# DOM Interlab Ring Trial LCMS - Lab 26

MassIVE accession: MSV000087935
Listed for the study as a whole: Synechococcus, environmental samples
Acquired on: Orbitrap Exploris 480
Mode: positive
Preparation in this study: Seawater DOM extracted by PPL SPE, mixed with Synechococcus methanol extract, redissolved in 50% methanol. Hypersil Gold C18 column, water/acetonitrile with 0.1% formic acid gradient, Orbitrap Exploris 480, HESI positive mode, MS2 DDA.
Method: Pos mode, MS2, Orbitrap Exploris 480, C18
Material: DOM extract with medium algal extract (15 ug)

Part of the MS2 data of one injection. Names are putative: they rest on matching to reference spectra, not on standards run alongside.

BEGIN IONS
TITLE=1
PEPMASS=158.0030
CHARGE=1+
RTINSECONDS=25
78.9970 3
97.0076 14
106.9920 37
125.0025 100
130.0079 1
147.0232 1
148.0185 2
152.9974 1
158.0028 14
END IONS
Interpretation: Unassigned.

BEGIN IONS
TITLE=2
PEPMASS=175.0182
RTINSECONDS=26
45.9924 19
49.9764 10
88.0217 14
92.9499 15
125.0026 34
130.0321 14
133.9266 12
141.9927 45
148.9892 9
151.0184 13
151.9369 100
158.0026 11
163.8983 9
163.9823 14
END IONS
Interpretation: Unknown.

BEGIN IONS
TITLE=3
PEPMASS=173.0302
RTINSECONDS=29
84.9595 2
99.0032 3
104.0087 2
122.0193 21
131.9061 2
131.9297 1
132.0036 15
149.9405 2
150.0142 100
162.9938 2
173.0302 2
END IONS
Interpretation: Not annotated.

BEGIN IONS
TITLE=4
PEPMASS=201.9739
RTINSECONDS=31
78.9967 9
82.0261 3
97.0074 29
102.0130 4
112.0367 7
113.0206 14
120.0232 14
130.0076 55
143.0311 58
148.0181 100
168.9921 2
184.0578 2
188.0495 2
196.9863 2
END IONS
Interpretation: Unassigned.

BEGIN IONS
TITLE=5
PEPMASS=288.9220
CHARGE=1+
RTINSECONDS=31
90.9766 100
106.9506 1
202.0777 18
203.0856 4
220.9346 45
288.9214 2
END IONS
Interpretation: Not annotated.

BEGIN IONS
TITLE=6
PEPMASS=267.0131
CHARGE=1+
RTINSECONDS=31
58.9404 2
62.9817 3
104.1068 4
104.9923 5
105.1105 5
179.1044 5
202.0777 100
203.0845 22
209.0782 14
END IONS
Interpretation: Not annotated.

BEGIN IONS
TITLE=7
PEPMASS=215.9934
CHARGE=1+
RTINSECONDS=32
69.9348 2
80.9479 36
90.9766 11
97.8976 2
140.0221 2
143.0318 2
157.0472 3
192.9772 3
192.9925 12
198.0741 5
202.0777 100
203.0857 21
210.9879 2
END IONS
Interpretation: No annotation.

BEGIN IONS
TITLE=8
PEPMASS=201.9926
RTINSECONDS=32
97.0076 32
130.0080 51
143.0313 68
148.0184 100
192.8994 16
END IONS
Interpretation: Unknown.

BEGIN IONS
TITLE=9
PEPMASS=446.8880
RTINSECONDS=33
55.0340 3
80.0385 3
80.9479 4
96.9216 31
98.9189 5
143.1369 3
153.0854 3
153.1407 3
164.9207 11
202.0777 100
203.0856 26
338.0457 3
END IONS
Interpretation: Unknown.

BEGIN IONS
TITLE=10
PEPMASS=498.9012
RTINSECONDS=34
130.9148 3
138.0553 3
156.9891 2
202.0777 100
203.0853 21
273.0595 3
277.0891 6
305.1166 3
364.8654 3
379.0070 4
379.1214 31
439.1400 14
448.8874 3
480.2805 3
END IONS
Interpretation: No annotation.

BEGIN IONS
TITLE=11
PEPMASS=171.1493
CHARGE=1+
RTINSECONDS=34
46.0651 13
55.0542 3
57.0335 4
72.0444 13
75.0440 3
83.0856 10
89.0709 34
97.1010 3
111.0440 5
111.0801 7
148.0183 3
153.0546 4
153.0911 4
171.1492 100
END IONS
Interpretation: C9H19N2O+; most likely C9H18N2O as [M+H]+. No structure assigned.
Peak assignments: m/z 171.1492 precursor | m/z 111.0801 C7H11O+ | m/z 97.1010 C7H13+ | m/z 89.0709 C3H9N2O+ | m/z 83.0856 C6H11+ | m/z 72.0444 C3H6NO+ | m/z 57.0335 C3H5O+ | m/z 55.0542 C4H7+ | m/z 46.0651 C2H8N+
Candidates for C9H18N2O [M+H]+, with the chance of each: 3-Cyclohexyl-1,1-dimethylurea, CN(C)C(=O)NC1CCCCC1 44% | not listed 56%

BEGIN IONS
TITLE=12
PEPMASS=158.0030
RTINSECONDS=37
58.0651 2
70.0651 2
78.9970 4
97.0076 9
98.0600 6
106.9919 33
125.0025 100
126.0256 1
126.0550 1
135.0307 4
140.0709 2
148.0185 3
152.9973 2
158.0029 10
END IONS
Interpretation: No annotation.

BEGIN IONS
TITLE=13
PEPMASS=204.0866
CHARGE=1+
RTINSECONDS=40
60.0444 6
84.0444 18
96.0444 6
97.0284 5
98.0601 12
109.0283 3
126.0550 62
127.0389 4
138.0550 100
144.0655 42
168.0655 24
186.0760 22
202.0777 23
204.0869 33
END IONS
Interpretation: Level 2: N-acetylglucosamine | C8H15NO6 | [M+H-H2O]+ | CC(O)=NC1C(O)OC(CO)C(O)C1O The spectrum does not separate it from N-Acetyl-D-Mannosamine (CC(=O)NC(C=O)C(O)C(O)C(O)CO). Belongs to Organic oxygen compounds > Organooxygen compounds.
Peak assignments: m/z 204.0869 precursor | m/z 186.0760 C8H12NO4+ | m/z 168.0655 C8H10NO3+ | m/z 144.0655 C6H10NO3+ | m/z 138.0550 C7H8NO2+ | m/z 127.0389 C6H7O3+ | m/z 126.0550 C6H8NO2+ | m/z 109.0283 C6H5O2+ | m/z 98.0601 C5H8NO+ | m/z 97.0284 C5H5O2+ | m/z 96.0444 C5H6NO+ | m/z 84.0444 C4H6NO+ | m/z 60.0444 C2H6NO+

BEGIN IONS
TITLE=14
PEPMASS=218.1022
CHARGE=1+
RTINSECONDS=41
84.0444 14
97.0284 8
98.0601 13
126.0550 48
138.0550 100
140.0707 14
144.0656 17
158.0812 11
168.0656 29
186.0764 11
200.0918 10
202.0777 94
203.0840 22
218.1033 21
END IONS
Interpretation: Ion formula C9H16NO5+; adduct and structure open.
Peak assignments: m/z 218.1033 precursor | m/z 200.0918 C9H14NO4+ | m/z 186.0764 C8H12NO4+ | m/z 168.0656 C8H10NO3+ | m/z 158.0812 C7H12NO3+ | m/z 144.0656 C6H10NO3+ | m/z 140.0707 C7H10NO2+ | m/z 138.0550 C7H8NO2+ | m/z 126.0550 C6H8NO2+ | m/z 98.0601 C5H8NO+ | m/z 97.0284 C5H5O2+ | m/z 84.0444 C4H6NO+
Candidates, with the chance of each: COC1C(O)C(CO)OC(O)C1NC(C)=O as [M+H-H2O]+ 13% | Methyl 2-acetamido-2-deoxy-glucopyranoside, COC1OC(CO)C(O)C(O)C1NC(C)=O as [M+H-H2O]+ 6% | COCC1OC(O)C(NC(C)=O)C(O)C1O as [M+H-H2O]+ 6% | COC1C(CO)OC(O)C(NC(C)=O)C1O as [M+H-H2O]+ 5% | COC1C2COC(O2)C(NC(C)=O)C1O as [M+H]+ 5% | not listed 65%

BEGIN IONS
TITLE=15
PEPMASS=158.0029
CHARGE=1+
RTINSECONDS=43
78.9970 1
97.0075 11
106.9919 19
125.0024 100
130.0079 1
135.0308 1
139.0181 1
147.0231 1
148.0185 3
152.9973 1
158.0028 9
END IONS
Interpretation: Unassigned.

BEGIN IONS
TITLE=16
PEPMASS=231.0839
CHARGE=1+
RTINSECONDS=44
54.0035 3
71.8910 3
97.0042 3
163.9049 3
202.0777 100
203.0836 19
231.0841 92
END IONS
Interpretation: No annotation.

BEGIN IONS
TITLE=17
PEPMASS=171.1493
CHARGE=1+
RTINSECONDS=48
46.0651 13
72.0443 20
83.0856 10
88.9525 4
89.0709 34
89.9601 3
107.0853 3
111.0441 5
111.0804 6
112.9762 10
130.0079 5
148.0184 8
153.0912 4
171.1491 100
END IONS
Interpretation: C9H19N2O+; most likely C9H18N2O as [M+H]+. No structure assigned.
Peak assignments: m/z 171.1491 precursor | m/z 111.0804 C7H11O+ | m/z 107.0853 C8H11+ | m/z 89.0709 C3H9N2O+ | m/z 83.0856 C6H11+ | m/z 72.0443 C3H6NO+ | m/z 46.0651 C2H8N+
Candidates for C9H18N2O [M+H]+, with the chance of each: 3-Cyclohexyl-1,1-dimethylurea, CN(C)C(=O)NC1CCCCC1 44% | not listed 56%

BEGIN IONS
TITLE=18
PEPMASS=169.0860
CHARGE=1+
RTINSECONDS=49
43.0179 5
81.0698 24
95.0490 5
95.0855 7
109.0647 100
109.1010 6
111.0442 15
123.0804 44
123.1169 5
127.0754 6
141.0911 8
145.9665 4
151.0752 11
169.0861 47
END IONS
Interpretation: C9H13O3+; most likely C9H12O3 as [M+H]+. No structure assigned.
Peak assignments: m/z 169.0861 precursor | m/z 151.0752 C9H11O2+ | m/z 141.0911 C8H13O2+ | m/z 127.0754 C7H11O2+ | m/z 123.0804 C8H11O+ | m/z 111.0442 C6H7O2+ | m/z 109.0647 C7H9O+ | m/z 95.0855 C7H11+ | m/z 95.0490 C6H7O+ | m/z 81.0698 C6H9+ | m/z 43.0179 C2H3O+
Candidates for C9H12O3 [M+H]+, with the chance of each: 3-methyl-2-(3-oxobutyl)-2H-furan-5-one, CC(=O)CCC1OC(=O)C=C1C 14% | 3,5-dimethyl-5-(2-oxopropyl)furan-2-one, CC(=O)CC1(C)C=C(C)C(=O)O1 14% | CC(=O)CCC1=C(C)COC1=O (in silico) 5% | not listed 67%

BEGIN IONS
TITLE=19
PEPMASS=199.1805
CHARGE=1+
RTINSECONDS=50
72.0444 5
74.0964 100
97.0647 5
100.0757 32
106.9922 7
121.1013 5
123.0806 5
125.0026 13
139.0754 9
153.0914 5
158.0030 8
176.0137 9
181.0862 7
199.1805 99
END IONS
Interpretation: C11H23N2O+; most likely C11H22N2O as [M+H]+. No structure assigned. Likely class: Organic carbonic acids and derivatives.
Peak assignments: m/z 199.1805 precursor | m/z 121.1013 C9H13+ | m/z 100.0757 C5H10NO+ | m/z 97.0647 C6H9O+ | m/z 74.0964 C4H12N+ | m/z 72.0444 C3H6NO+
Candidates for C11H22N2O [M+H]+, with the chance of each: 3-cyclohexyl-1,1-diethylurea, CCN(CC)C(=O)NC1CCCCC1 46% | not listed 54%

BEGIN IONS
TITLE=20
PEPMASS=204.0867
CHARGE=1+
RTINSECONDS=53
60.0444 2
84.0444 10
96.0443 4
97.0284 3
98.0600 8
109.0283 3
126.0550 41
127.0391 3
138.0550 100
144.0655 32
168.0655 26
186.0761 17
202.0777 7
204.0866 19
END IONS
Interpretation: Ion formula C8H14NO5+; adduct and structure open. Likely class: Organooxygen compounds. Possibly formed in the source.
Peak assignments: m/z 204.0866 precursor | m/z 186.0761 C8H12NO4+ | m/z 168.0655 C8H10NO3+ | m/z 144.0655 C6H10NO3+ | m/z 138.0550 C7H8NO2+ | m/z 126.0550 C6H8NO2+ | m/z 98.0600 C5H8NO+ | m/z 96.0443 C5H6NO+ | m/z 84.0444 C4H6NO+

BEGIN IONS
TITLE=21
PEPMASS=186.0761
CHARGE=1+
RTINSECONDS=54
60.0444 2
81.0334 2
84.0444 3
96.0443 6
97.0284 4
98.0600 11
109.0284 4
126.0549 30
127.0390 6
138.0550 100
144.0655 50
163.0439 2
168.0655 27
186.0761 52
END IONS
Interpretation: Ion formula C8H12NO4+; adduct and structure open. Likely class: Organooxygen compounds. Possibly formed in the source.
Peak assignments: m/z 186.0761 precursor | m/z 168.0655 C8H10NO3+ | m/z 144.0655 C6H10NO3+ | m/z 138.0550 C7H8NO2+ | m/z 127.0390 C6H7O3+ | m/z 126.0549 C6H8NO2+ | m/z 109.0284 C6H5O2+ | m/z 98.0600 C5H8NO+ | m/z 97.0284 C5H5O2+ | m/z 96.0443 C5H6NO+

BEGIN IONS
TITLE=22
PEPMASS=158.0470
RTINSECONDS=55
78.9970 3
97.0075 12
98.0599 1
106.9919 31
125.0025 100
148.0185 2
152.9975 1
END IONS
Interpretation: No confident match or formula.

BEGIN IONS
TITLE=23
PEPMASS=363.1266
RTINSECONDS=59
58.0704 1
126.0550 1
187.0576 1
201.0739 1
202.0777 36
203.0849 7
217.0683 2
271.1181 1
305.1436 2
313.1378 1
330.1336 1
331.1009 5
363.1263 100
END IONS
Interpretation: No confident match or formula.

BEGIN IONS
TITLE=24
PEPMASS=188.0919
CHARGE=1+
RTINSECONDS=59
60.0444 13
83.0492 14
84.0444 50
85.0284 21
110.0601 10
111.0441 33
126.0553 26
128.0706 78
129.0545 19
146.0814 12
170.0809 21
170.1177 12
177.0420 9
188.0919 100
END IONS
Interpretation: Ion formula C8H14NO4+; adduct and structure open. Likely class: Organooxygen compounds.
Peak assignments: m/z 188.0919 precursor | m/z 170.0809 C8H12NO3+ | m/z 146.0814 C6H12NO3+ | m/z 129.0545 C6H9O3+ | m/z 128.0706 C6H10NO2+ | m/z 126.0553 C6H8NO2+ | m/z 111.0441 C6H7O2+ | m/z 110.0601 C6H8NO+ | m/z 85.0284 C4H5O2+ | m/z 84.0444 C4H6NO+ | m/z 83.0492 C5H7O+ | m/z 60.0444 C2H6NO+

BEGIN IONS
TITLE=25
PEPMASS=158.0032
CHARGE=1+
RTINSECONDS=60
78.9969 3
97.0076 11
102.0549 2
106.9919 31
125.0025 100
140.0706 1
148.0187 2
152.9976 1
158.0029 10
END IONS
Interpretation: Unassigned.

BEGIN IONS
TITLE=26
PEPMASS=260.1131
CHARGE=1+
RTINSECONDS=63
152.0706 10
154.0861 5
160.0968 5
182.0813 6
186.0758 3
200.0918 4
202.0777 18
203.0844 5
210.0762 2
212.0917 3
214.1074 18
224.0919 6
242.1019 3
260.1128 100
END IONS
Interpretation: C11H18NO6+; most likely C11H17NO6 as [M+H]+. No structure assigned. Likely class: Carboxylic acids and derivatives.
Peak assignments: m/z 260.1128 precursor | m/z 242.1019 C11H16NO5+ | m/z 224.0919 C11H14NO4+ | m/z 214.1074 C10H16NO4+ | m/z 212.0917 C10H14NO4+ | m/z 210.0762 C10H12NO4+ | m/z 200.0918 C9H14NO4+ | m/z 186.0758 C8H12NO4+ | m/z 182.0813 C9H12NO3+ | m/z 160.0968 C7H14NO3+ | m/z 154.0861 C8H12NO2+ | m/z 152.0706 C8H10NO2+

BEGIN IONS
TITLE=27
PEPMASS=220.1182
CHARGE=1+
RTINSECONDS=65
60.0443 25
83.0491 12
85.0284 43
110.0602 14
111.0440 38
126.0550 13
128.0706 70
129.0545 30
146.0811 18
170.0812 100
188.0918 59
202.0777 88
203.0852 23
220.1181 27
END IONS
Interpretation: C9H18NO5+; most likely C9H17NO5 as [M+H]+. No structure assigned. Likely class: Organooxygen compounds.
Peak assignments: m/z 220.1181 precursor | m/z 188.0918 C8H14NO4+ | m/z 170.0812 C8H12NO3+ | m/z 146.0811 C6H12NO3+ | m/z 129.0545 C6H9O3+ | m/z 128.0706 C6H10NO2+ | m/z 126.0550 C6H8NO2+ | m/z 111.0440 C6H7O2+ | m/z 110.0602 C6H8NO+ | m/z 85.0284 C4H5O2+ | m/z 83.0491 C5H7O+ | m/z 60.0443 C2H6NO+

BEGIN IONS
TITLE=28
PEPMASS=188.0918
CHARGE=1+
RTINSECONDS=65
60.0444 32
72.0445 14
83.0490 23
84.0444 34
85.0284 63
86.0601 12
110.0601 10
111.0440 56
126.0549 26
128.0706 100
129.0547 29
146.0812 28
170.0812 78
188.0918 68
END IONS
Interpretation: Ion formula C8H14NO4+; adduct and structure open. Likely class: Organooxygen compounds. Possibly formed in the source.
Peak assignments: m/z 188.0918 precursor | m/z 170.0812 C8H12NO3+ | m/z 146.0812 C6H12NO3+ | m/z 129.0547 C6H9O3+ | m/z 128.0706 C6H10NO2+ | m/z 126.0549 C6H8NO2+ | m/z 111.0440 C6H7O2+ | m/z 110.0601 C6H8NO+ | m/z 86.0601 C4H8NO+ | m/z 85.0284 C4H5O2+ | m/z 84.0444 C4H6NO+ | m/z 83.0490 C5H7O+ | m/z 72.0445 C3H6NO+ | m/z 60.0444 C2H6NO+

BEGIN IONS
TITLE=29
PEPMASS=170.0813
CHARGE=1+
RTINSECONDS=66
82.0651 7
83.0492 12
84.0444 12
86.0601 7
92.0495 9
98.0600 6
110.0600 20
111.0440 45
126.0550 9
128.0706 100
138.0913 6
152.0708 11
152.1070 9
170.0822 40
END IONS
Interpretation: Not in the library, but it fragments like 2-Acetamidophenol (CC(=O)Nc1ccccc1O) offset by +18.0106 = +H2O. 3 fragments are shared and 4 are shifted. That gives C8H12NO3+. Treat the relationship as a lead only. Co-elutes with 27, which gives this ion as a fragment: possibly formed in the source.
Peak assignments: m/z 170.0822 precursor | m/z 152.0708 C8H10NO2+ | m/z 128.0706 C6H10NO2+ | m/z 111.0440 C6H7O2+ | m/z 110.0600 C6H8NO+ | m/z 98.0600 C5H8NO+ | m/z 92.0495 C6H6N+ | m/z 83.0492 C5H7O+ | m/z 82.0651 C5H8N+

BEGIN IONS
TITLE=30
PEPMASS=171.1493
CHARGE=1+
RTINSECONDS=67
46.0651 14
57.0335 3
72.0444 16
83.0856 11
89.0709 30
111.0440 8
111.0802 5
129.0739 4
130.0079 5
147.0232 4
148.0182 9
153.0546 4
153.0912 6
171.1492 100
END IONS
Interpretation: C9H19N2O+; most likely C9H18N2O as [M+H]+. No structure assigned.
Peak assignments: m/z 171.1492 precursor | m/z 111.0802 C7H11O+ | m/z 89.0709 C3H9N2O+ | m/z 83.0856 C6H11+ | m/z 72.0444 C3H6NO+ | m/z 57.0335 C3H5O+ | m/z 46.0651 C2H8N+
Candidates for C9H18N2O [M+H]+, with the chance of each: 3-Cyclohexyl-1,1-dimethylurea, CN(C)C(=O)NC1CCCCC1 43% | not listed 57%

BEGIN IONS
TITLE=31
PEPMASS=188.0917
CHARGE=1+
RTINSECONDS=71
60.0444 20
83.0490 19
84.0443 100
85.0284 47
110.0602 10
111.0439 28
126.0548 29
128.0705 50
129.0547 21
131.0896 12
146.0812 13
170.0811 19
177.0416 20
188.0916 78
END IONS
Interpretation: Ion formula C8H14NO4+; adduct and structure open. Likely class: Organooxygen compounds. Possibly formed in the source.
Peak assignments: m/z 188.0916 precursor | m/z 170.0811 C8H12NO3+ | m/z 146.0812 C6H12NO3+ | m/z 129.0547 C6H9O3+ | m/z 128.0705 C6H10NO2+ | m/z 126.0548 C6H8NO2+ | m/z 111.0439 C6H7O2+ | m/z 110.0602 C6H8NO+ | m/z 85.0284 C4H5O2+ | m/z 84.0443 C4H6NO+ | m/z 83.0490 C5H7O+ | m/z 60.0444 C2H6NO+

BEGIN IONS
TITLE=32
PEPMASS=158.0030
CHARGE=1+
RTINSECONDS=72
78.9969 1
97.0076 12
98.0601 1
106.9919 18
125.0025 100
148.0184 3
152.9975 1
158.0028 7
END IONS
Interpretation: Not annotated.

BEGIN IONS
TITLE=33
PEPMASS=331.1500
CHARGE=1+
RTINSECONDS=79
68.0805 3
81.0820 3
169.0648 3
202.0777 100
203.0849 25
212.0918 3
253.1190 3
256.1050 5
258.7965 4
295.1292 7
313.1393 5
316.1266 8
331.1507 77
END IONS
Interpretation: No confident match or formula.
